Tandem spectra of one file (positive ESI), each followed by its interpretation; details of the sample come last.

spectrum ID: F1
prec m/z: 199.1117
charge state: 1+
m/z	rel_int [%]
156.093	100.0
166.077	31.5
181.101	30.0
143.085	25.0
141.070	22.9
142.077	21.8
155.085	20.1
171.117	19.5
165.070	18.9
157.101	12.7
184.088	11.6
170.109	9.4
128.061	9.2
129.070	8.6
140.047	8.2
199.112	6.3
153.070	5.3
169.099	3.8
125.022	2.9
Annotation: Composition C14H15O+; not identified further. Estimated probability 1.00. It comes off at 470 s.
Annotated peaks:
199.112: C14H15O+ (precursor)
184.088: C13H12O+•
181.101: C14H13+ (loss of H2O)
171.117: C13H15+ (loss of CO)
166.077: C13H10+•
165.070: C13H9+ (loss of CH6O)
157.101: C12H13+ (loss of C2H2O)
156.093: C12H12+•
155.085: C12H11+ (loss of C2H4O)
153.070: C12H9+ (loss of C2H6O)
143.085: C11H11+ (loss of C3H4O)
142.077: C11H10+•
141.070: C11H9+ (loss of C3H6O)
129.070: C10H9+ (loss of C4H6O)

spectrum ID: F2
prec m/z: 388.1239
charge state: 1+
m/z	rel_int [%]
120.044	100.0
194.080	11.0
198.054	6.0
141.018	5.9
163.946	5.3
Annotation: Composition C16H22NO10+; not identified further. Estimated probability 0.98. It comes off at 475 s.
Annotated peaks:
198.054: C12H8NO2+
194.080: C10H12NO3+
141.018: C6H5O4+
120.044: C7H6NO+

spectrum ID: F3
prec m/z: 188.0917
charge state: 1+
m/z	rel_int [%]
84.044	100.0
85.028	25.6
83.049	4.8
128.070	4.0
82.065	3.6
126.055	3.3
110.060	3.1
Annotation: Composition C8H14NO4+; not identified further. Estimated probability 1.00. It comes off at 489 s.
Annotated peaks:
85.028: C4H5O2+
84.044: C4H6NO+
83.049: C5H7O+

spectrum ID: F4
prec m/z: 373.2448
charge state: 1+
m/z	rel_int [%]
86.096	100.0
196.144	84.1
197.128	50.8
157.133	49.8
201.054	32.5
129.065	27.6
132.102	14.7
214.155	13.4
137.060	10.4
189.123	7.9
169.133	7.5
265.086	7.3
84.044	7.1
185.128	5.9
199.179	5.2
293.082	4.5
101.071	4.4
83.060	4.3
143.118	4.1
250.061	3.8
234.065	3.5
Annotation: C17H33N4O5+; most likely C17H32N4O5 as [M+H]+. No structure assigned. Estimated probability 0.99. It comes off at 494 s.
Annotated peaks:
214.155: C10H20N3O2+
201.054: C12H9O3+
199.179: C11H23N2O+
197.128: C10H17N2O2+
196.144: C10H18N3O+
189.123: C8H17N2O3+
185.128: C9H17N2O2+
169.133: C9H17N2O+
157.133: C8H17N2O+
143.118: C7H15N2O+
137.060: C8H9O2+
132.102: C6H14NO2+
129.065: C5H9N2O2+
101.071: C4H9N2O+
86.096: C5H12N+
84.044: C4H6NO+
83.060: C4H7N2+

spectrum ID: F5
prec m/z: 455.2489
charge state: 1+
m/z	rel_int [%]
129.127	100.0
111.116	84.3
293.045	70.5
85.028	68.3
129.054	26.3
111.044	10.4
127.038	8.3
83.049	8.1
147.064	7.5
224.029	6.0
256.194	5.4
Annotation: C20H39O11+; most likely C20H38O11 as [M+H]+. No structure assigned. Estimated probability 0.95. It comes off at 496 s.
Annotated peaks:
147.064: C6H11O4+
129.127: C8H17O+
129.054: C6H9O3+
127.038: C6H7O3+
111.116: C8H15+
111.044: C6H7O2+
85.028: C4H5O2+
83.049: C5H7O+

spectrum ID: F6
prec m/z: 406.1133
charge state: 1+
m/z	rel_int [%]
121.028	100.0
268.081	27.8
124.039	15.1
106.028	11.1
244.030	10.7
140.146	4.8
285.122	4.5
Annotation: C19H20NO9+; most likely C19H19NO9 as [M+H]+. No structure assigned. Estimated probability 0.97. It comes off at 497 s.
Annotated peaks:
268.081: C12H14NO6+
124.039: C6H6NO2+
121.028: C7H5O2+
106.028: C6H4NO+
Structure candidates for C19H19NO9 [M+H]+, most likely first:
O=C(OCC1OC(OC(=O)c2ccc(O)cc2)C(O)C(O)C1O)c1cccnc1 (in silico) (16%)
O=C(OCC1OC(OC(=O)c2cccnc2)C(O)C(O)C1O)c1ccc(O)cc1 (in silico) (3%)
something else (81%)

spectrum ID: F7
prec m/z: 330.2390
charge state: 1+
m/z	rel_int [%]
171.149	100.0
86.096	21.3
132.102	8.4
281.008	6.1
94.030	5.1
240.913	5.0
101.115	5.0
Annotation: C16H32N3O4+; most likely C16H31N3O4 as [M+H]+. No structure assigned. Estimated probability 0.93. It comes off at 498 s.
Annotated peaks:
171.149: C9H19N2O+
132.102: C6H14NO2+
86.096: C5H12N+
Structure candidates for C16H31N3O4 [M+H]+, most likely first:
Val-Val-Ile, CCC(C)C(NC(=O)C(NC(=O)C(N)C(C)C)C(C)C)C(=O)O (24%)
Val-Val-Leu, CC(C)CC(NC(=O)C(NC(=O)C(N)C(C)C)C(C)C)C(=O)O (16%)
something else (60%)

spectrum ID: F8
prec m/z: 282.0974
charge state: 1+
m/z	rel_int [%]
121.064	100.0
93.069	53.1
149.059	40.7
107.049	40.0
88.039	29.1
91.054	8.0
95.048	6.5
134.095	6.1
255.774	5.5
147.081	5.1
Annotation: C13H16NO6+; most likely C13H15NO6 as [M+H]+. No structure assigned. Likely class: Carboxylic acids and derivatives. Estimated probability 0.98. It comes off at 502 s.
Annotated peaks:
149.059: C9H9O2+
134.095: C9H12N+
121.064: C8H9O+
107.049: C7H7O+
95.048: C6H7O+
93.069: C7H9+
91.054: C7H7+
88.039: C3H6NO2+

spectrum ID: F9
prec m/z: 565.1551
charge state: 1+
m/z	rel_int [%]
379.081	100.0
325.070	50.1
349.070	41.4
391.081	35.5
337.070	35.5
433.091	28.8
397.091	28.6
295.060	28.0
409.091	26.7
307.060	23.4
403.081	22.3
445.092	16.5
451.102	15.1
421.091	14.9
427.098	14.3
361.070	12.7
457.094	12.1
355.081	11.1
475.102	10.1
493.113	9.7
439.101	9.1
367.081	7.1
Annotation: Neutral formula C26H28O14 ([M+H]+); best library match Isoschaftoside, SMILES O=c1cc(-c2ccc(O)cc2)oc2c(C3OC(CO)C(O)C(O)C3O)c(O)c(C3OCC(O)C(O)C3O)c(O)c12. Class: Flavonoids. It comes off at 503 s.
Annotated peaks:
475.102: C26H19O9+ (loss of H10O5)
451.102: C24H19O9+
439.101: C23H19O9+
433.091: C24H17O8+
421.091: C23H17O8+
403.081: C23H15O7+
397.091: C21H17O8+
367.081: C20H15O7+
355.081: C19H15O7+
337.070: C19H13O6+
325.070: C18H13O6+
307.060: C18H11O5+
295.060: C17H11O5+

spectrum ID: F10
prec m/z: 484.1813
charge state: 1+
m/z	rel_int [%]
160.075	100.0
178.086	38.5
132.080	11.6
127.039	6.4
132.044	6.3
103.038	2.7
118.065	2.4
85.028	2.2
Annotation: Composition C22H30NO11+; not identified further. Estimated probability 0.99. It comes off at 516 s.
Annotated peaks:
178.086: C10H12NO2+
160.075: C10H10NO+
132.080: C9H10N+
132.044: C8H6NO+
127.039: C6H7O3+

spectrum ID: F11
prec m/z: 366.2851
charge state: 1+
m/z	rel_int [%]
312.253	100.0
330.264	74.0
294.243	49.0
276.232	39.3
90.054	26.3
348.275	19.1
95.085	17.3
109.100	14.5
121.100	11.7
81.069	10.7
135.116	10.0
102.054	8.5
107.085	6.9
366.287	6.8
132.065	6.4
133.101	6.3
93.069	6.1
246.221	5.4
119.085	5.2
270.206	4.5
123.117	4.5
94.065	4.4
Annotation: C18H40NO6+; most likely C18H39NO6 as [M+H]+. No structure assigned. Estimated probability 0.95. It comes off at 519 s.
Annotated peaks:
366.287: C18H40NO6+ (precursor)
312.253: C18H34NO3+ (loss of 3 H2O)
294.243: C18H32NO2+ (loss of H8O4)
276.232: C18H30NO+ (loss of H10O5)
246.221: C17H28N+
135.116: C10H15+
133.101: C10H13+
132.065: C5H10NO3+
123.117: C9H15+
121.100: C9H13+
119.085: C9H11+
109.100: C8H13+
107.085: C8H11+
102.054: C4H8NO2+
95.085: C7H11+
94.065: C6H8N+
93.069: C7H9+
90.054: C3H8NO2+
81.069: C6H9+

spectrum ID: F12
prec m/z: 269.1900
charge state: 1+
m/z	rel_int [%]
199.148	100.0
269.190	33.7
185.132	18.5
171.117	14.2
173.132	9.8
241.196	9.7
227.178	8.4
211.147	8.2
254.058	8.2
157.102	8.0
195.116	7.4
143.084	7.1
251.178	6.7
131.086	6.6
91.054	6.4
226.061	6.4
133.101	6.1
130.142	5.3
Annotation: Composition C19H25O+; not identified further. Estimated probability 0.98. It comes off at 519 s.
Annotated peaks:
269.190: C19H25O+ (precursor)
251.178: C19H23+ (loss of H2O)
227.178: C17H23+ (loss of C2H2O)
211.147: C16H19+ (loss of C3H6O)
199.148: C15H19+ (loss of C4H6O)
195.116: C15H15+ (loss of C4H10O)
185.132: C14H17+ (loss of C5H8O)
173.132: C13H17+ (loss of C6H8O)
171.117: C13H15+ (loss of C6H10O)
157.102: C12H13+
143.084: C11H11+
133.101: C10H13+
131.086: C10H11+
91.054: C7H7+

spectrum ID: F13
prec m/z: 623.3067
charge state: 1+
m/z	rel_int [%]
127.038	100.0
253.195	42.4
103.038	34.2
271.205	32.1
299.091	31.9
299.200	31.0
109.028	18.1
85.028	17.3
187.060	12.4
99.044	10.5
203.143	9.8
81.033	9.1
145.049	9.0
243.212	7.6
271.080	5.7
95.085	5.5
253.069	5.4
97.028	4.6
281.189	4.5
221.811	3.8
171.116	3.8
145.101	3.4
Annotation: Composition C32H47O12+; not identified further. Estimated probability 0.95. It comes off at 521 s.
Annotated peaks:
299.200: C20H27O2+
299.091: C17H15O5+
281.189: C20H25O+
271.205: C19H27O+
271.080: C12H15O7+
253.195: C19H25+
253.069: C12H13O6+
203.143: C14H19O+
187.060: C8H11O5+
145.049: C6H9O4+
127.038: C6H7O3+
109.028: C6H5O2+
103.038: C4H7O3+
99.044: C5H7O2+
97.028: C5H5O2+
95.085: C7H11+
85.028: C4H5O2+
81.033: C5H5O+

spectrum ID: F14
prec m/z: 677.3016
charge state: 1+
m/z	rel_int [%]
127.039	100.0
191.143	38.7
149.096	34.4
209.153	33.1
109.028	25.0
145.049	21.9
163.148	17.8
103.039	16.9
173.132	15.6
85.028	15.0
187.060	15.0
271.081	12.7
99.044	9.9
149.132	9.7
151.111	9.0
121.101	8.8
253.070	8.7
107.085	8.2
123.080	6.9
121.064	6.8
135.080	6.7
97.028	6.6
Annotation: C31H49O16+; most likely C31H48O16 as [M+H]+. No structure assigned. Estimated probability 0.80. It comes off at 523 s.
Annotated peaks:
271.081: C12H15O7+
253.070: C12H13O6+
209.153: C13H21O2+
191.143: C13H19O+
187.060: C8H11O5+
173.132: C13H17+
163.148: C12H19+
151.111: C10H15O+
149.132: C11H17+
149.096: C10H13O+
145.049: C6H9O4+
135.080: C9H11O+
127.039: C6H7O3+
123.080: C8H11O+
121.101: C9H13+
121.064: C8H9O+
109.028: C6H5O2+
107.085: C8H11+
103.039: C4H7O3+
99.044: C5H7O2+
97.028: C5H5O2+
85.028: C4H5O2+

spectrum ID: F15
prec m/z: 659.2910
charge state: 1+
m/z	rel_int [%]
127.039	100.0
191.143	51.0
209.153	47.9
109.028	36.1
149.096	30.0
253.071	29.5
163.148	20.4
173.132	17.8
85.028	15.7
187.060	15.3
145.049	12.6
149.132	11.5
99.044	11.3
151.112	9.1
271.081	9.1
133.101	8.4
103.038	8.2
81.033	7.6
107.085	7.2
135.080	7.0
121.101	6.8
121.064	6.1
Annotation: Composition C31H47O15+; not identified further. Likely class: Saccharolipids. Estimated probability 0.94. It comes off at 524 s.
Annotated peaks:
271.081: C12H15O7+
253.071: C12H13O6+
209.153: C13H21O2+
191.143: C13H19O+
187.060: C8H11O5+
173.132: C13H17+
163.148: C12H19+
151.112: C10H15O+
149.132: C11H17+
149.096: C10H13O+
145.049: C6H9O4+
135.080: C9H11O+
133.101: C10H13+
127.039: C6H7O3+
121.101: C9H13+
121.064: C8H9O+
109.028: C6H5O2+
107.085: C8H11+
103.038: C4H7O3+
99.044: C5H7O2+
85.028: C4H5O2+
81.033: C5H5O+

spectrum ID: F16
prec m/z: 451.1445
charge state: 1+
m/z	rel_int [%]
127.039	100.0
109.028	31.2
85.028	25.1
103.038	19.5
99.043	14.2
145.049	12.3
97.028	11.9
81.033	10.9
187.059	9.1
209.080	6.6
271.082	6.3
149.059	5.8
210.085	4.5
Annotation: Composition C18H27O13+; not identified further. Estimated probability 1.00. It comes off at 527 s.
Annotated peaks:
209.080: C11H13O4+
187.059: C8H11O5+
149.059: C9H9O2+
145.049: C6H9O4+
127.039: C6H7O3+
109.028: C6H5O2+
103.038: C4H7O3+
99.043: C5H7O2+
97.028: C5H5O2+
85.028: C4H5O2+
81.033: C5H5O+

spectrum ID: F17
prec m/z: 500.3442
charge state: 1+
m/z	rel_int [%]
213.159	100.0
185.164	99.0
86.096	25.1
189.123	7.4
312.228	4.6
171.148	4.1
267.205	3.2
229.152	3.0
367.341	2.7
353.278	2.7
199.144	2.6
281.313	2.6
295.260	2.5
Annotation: C24H46N5O6+; most likely C24H45N5O6 as [M+H]+. No structure assigned. Estimated probability 0.99. It comes off at 527 s.
Annotated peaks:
312.228: C16H30N3O3+
213.159: C11H21N2O2+
189.123: C8H17N2O3+
185.164: C10H21N2O+
171.148: C9H19N2O+
86.096: C5H12N+
Structure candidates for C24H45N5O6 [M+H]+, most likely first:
CC(C)CC(N)C(=O)NC(C(=O)NC(C(=O)NC(CC(C)C)C(=O)NCC(=O)O)C(C)C)C(C)C (in silico) (6%)
CCC(C)C(NC(=O)C(N)C(C)C)C(=O)NC(C(=O)NC(C(=O)NCC(=O)O)C(C)CC)C(C)C (4%)
something else (90%)

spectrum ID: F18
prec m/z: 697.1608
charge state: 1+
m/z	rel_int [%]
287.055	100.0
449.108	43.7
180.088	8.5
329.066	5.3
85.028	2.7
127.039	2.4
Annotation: C30H33O19+; most likely C30H32O19 as [M+H]+. No structure assigned. Likely class: Flavonoids. Estimated probability 0.95. It comes off at 528 s.
Annotated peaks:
449.108: C21H21O11+
287.055: C15H11O6+
Structure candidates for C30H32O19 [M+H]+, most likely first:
O=C(O)CC(=O)OCC1OC(OCC2OC(Oc3c(-c4ccc(O)cc4)oc4cc(O)cc(O)c4c3=O)C(O)C(O)C2O)C(O)C(O)C1O (in silico) (9%)
O=C(O)CC(=O)OCC1OC(Oc2c(-c3ccc(OC4OC(CO)C(O)C(O)C4O)cc3)oc3cc(O)cc(O)c3c2=O)C(O)C(O)C1O (in silico) (4%)
Kaempferol 3-(6''-malonylglucoside)-7-glucoside, O=C(O)CC(=O)OCC1OC(Oc2c(-c3ccc(O)cc3)oc3cc(OC4OC(CO)C(O)C(O)C4O)cc(O)c3c2=O)C(O)C(O)C1O (4%)
something else (83%)

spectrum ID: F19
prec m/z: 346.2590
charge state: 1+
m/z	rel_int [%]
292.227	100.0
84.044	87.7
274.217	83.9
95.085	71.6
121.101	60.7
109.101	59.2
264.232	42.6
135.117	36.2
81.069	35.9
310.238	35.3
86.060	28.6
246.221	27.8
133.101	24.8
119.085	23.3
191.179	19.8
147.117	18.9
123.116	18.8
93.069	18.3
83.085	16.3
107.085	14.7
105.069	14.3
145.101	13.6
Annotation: C18H36NO5+; most likely C18H35NO5 as [M+H]+. No structure assigned. Estimated probability 0.94. It comes off at 530 s.
Annotated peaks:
292.227: C18H30NO2+ (loss of 3 H2O)
264.232: C17H30NO+ (loss of CH6O4)
246.221: C17H28N+
147.117: C11H15+
145.101: C11H13+
135.117: C10H15+
133.101: C10H13+
123.116: C9H15+
121.101: C9H13+
119.085: C9H11+
109.101: C8H13+
107.085: C8H11+
105.069: C8H9+
95.085: C7H11+
93.069: C7H9+
86.060: C4H8NO+
84.044: C4H6NO+
83.085: C6H11+
81.069: C6H9+

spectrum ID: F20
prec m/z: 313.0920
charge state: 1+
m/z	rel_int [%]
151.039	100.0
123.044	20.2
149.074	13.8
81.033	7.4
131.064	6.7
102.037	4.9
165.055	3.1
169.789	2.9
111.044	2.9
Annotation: Ion formula probably C14H17O8+. Estimated probability 0.76. It comes off at 532 s.
Annotated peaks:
151.039: C8H7O3+
123.044: C7H7O2+
81.033: C5H5O+

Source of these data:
Sample origin: Sorghum bicolor
Instrument: Orbitrap Fusion
This injection: method: HSS T3 reversed-phase LC, positive ESI, Orbitrap Fusion; material: root; strain: accession PI29
Data set: Sorghum Root Metabolomics
MassIVE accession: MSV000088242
